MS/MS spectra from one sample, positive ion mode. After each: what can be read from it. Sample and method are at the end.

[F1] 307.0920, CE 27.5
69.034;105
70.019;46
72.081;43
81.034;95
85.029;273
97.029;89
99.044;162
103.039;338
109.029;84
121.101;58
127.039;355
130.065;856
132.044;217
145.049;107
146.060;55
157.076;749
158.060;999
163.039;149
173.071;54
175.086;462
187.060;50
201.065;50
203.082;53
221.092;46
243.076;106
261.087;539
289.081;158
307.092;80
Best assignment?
Main product ions: 261.087 C13H13N2O4+, 158.060 C10H8NO+, 157.076 C10H9N2+, 130.065 C9H8N+. Ion C14H15N2O6+, likely [M+H]+ of C14H14N2O6; structure open. Confidence 0.73.

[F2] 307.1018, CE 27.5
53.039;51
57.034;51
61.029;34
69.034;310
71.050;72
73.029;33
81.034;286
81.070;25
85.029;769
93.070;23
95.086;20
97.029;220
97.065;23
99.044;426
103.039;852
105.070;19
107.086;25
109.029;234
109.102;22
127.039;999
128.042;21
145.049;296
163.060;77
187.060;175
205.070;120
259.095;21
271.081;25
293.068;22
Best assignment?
Fragments: 127.039 C6H7O3+, 103.039 C4H7O3+, 85.029 C4H5O2+. Composition C12H19O9+; not identified further. Confidence 1.00.

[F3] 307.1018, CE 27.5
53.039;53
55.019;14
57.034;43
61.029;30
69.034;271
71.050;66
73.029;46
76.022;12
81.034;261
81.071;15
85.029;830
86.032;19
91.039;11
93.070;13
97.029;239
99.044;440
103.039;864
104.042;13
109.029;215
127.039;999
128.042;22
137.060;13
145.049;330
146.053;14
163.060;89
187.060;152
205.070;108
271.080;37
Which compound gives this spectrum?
Peaks explained: 145.049 C6H9O4+, 127.039 C6H7O3+, 103.039 C4H7O3+, 99.044 C5H7O2+, 85.029 C4H5O2+, 69.034 C4H5O+. Composition C12H19O9+; not identified further. Confidence 1.00.

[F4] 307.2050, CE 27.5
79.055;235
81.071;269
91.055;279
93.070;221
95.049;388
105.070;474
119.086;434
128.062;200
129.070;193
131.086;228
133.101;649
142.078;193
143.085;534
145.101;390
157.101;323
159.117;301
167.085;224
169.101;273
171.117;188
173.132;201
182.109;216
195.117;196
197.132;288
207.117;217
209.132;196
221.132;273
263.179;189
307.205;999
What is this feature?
Fragments: 143.085 C11H11+, 133.101 C10H13+, 105.070 C8H9+. Best ion formula, uncertain: C22H27O+. Confidence 0.81.

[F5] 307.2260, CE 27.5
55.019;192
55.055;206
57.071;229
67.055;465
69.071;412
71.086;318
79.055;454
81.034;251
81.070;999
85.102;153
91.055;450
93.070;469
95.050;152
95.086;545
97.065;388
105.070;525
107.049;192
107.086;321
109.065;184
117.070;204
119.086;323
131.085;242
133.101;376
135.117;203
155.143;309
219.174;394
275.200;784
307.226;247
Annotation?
Peaks explained: 275.200 C18H27O2+, 105.070 C8H9+, 95.086 C7H11+, 93.070 C7H9+, 81.070 C6H9+, 67.055 C5H7+. Composition C19H31O3+; not identified further. Confidence 1.00.
Chance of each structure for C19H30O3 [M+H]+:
- 10% CCC=CCC1C(=O)C=CC1CCCCCCCC(=O)OC
- 90% other

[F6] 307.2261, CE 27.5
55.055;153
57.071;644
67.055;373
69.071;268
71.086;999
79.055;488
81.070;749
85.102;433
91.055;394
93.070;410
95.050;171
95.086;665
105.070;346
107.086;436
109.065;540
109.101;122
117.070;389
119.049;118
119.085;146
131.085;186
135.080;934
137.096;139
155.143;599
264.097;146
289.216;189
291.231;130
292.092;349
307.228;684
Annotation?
Main product ions: 135.080 C9H11O+, 81.070 C6H9+, 71.086 C5H11+. Composition C19H31O3+; not identified further. Confidence 0.99.

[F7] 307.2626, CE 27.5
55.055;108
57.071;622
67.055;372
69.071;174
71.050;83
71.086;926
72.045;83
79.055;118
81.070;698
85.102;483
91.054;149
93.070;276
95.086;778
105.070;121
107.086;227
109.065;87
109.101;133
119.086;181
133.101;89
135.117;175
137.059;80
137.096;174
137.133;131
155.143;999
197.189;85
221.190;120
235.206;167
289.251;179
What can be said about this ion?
Peaks explained: 155.143 C10H19O+, 95.086 C7H11+, 71.086 C5H11+. Composition C20H35O2+; not identified further. Confidence 0.99.

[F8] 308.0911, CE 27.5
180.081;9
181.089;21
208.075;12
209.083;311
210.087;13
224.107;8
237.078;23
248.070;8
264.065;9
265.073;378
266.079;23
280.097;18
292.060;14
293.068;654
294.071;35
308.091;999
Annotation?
Ion C18H14NO4+, likely [M+H]+ of C18H13NO4; structure open. Confidence 0.94.
Chance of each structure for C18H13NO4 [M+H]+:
- 19% Aristolodione, COc1c(O)cc2c3c(cc4ccccc4c13)N(C)C(=O)C2=O
- 10% 10-methoxy-4-methyl-1H-chromeno[3,4-f]quinoline-2,5-dione, COc1cccc2oc(=O)c3c(ccc4[nH]c(=O)cc(C)c43)c12
- 7% COc1cccc2[nH]c3c4c(c5c(c3c12)C(=O)OC5=O)CCC4
- 6% 6-methoxy-12-methylpyrano[2,3-c]acridine-3,7-dione, COc1cc2oc(=O)ccc2c2c1c(=O)c1ccccc1n2C
- 58% other

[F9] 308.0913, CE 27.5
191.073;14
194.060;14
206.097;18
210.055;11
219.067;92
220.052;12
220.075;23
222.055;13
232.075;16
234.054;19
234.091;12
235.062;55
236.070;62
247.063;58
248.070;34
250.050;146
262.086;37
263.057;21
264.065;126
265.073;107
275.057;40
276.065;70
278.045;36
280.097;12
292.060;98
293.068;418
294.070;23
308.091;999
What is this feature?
Fragments: 264.065 C16H10NO3+, 250.050 C15H8NO3+. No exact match. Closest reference: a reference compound, Oc1ccccc1-c1c(O)cc(O)c(-c2ccccc2)c1O ([M+CH3CN+H]+ 336.1230), shifted by -28.0313 (-C2H4). Likely C16H10O4, observed as [M+CH3CN+H]+. The link is tentative.

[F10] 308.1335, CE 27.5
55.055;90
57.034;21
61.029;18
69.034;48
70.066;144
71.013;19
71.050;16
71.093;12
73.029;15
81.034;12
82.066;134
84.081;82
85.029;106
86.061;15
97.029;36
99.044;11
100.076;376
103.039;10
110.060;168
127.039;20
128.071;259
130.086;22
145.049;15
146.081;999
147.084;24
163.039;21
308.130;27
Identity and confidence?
Fragments: 146.081 C6H12NO3+, 100.076 C5H10NO+. Ion C12H22NO8+, likely [M+H]+ of C12H21NO8; structure open. Confidence 0.96.

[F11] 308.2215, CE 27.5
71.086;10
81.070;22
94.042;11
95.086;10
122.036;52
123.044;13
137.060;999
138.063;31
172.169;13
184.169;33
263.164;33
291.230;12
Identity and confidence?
Fragment formulas: 184.169 C11H22NO+, 172.169 C10H22NO+, 137.060 C8H9O2+, 81.070 C6H9+. Level 2: Dihydrocapsaicin | C18H29NO3 | [M+H]+ | COc1cc(CNC(=O)CCCCCCC(C)C)ccc1O Alternative with the same formula: n-vanillyldecanamide (CCCCCCCCCC(=O)NCc1ccc(O)c(OC)c1). Class: Benzenoids > Phenols.

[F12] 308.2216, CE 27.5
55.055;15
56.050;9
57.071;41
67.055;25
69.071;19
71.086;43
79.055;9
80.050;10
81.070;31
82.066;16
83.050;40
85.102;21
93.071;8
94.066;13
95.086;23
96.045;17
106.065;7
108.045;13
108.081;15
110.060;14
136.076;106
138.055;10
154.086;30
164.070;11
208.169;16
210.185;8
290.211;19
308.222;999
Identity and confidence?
Main product ions: 154.086 C8H12NO2+, 136.076 C8H10NO+, 83.050 C5H7O+, 81.070 C6H9+, 71.086 C5H11+, 57.071 C4H9+. Composition C18H30NO3+; not identified further. Confidence 0.98.

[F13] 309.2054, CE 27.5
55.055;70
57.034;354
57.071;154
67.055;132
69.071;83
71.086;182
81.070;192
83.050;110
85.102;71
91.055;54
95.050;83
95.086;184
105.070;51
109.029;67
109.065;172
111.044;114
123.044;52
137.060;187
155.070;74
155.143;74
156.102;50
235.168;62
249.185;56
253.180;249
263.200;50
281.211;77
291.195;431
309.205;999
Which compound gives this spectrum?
Composition C18H29O4+; not identified further. Confidence 0.96.

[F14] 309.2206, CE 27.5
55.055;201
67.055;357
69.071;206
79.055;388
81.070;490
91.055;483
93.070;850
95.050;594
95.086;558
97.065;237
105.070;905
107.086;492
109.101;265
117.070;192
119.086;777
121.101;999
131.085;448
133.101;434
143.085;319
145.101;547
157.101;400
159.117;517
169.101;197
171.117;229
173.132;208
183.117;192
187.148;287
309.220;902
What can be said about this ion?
Fragments: 121.101 C9H13+, 119.086 C9H11+, 105.070 C8H9+, 93.070 C7H9+. Composition C22H29O+; not identified further. Confidence 0.97.

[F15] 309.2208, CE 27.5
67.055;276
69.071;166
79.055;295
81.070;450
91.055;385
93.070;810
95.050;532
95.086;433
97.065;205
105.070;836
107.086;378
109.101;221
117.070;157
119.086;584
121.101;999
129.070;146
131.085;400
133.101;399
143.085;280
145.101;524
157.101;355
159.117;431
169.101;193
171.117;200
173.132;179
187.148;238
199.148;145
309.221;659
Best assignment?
Main product ions: 121.101 C9H13+, 105.070 C8H9+, 93.070 C7H9+. Composition C22H29O+; not identified further. Confidence 0.97.

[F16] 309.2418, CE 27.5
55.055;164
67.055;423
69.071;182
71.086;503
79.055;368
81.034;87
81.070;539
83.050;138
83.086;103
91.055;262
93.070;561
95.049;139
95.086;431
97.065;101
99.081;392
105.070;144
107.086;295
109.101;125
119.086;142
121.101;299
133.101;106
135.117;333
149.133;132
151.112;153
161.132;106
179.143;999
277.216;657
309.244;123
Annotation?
Composition C19H33O3+; not identified further. Likely class: Fatty Acyls. Confidence 1.00.

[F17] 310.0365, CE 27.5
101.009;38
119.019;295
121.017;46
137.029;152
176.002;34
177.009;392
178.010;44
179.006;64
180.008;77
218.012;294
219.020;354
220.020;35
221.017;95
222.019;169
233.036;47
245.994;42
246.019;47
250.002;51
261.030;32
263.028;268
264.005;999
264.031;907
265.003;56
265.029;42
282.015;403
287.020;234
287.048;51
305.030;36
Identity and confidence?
No confident match or formula.

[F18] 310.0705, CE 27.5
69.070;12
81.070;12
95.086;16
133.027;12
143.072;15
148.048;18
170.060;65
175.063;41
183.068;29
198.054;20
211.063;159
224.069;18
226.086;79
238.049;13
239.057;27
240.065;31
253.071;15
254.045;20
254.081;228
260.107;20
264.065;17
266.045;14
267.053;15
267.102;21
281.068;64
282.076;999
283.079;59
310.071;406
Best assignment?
Peaks explained: 282.076 C16H12NO4+, 254.081 C15H12NO3+. Composition C17H12NO5+; not identified further. Confidence 0.96.

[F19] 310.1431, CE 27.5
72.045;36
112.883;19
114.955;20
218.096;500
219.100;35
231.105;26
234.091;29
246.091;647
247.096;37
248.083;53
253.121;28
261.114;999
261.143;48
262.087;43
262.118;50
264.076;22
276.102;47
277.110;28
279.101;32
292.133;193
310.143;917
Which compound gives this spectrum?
Fragment formulas: 292.133 C19H18NO2+, 276.102 C18H14NO2+, 262.087 C17H12NO2+, 246.091 C17H12NO+, 218.096 C16H12N+. Best ion formula, uncertain: C19H20NO3+. Confidence 0.89.

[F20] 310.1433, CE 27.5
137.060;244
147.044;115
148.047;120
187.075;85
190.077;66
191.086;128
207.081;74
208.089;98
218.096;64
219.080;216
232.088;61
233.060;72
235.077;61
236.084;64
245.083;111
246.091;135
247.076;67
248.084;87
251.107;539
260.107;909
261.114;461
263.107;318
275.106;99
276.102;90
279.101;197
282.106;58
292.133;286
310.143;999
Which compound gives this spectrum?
Fragments: 260.107 C18H14NO+, 251.107 C17H15O2+. Ion C19H20NO3+, likely [M+H]+ of C19H19NO3; structure open. Confidence 0.84.

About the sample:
Source given for the study: Houttuynia cordata
Acquired on: Q Exactive
Study: Reference metabolome of Houttuynia cordata, several tissues, redundant spectra removed
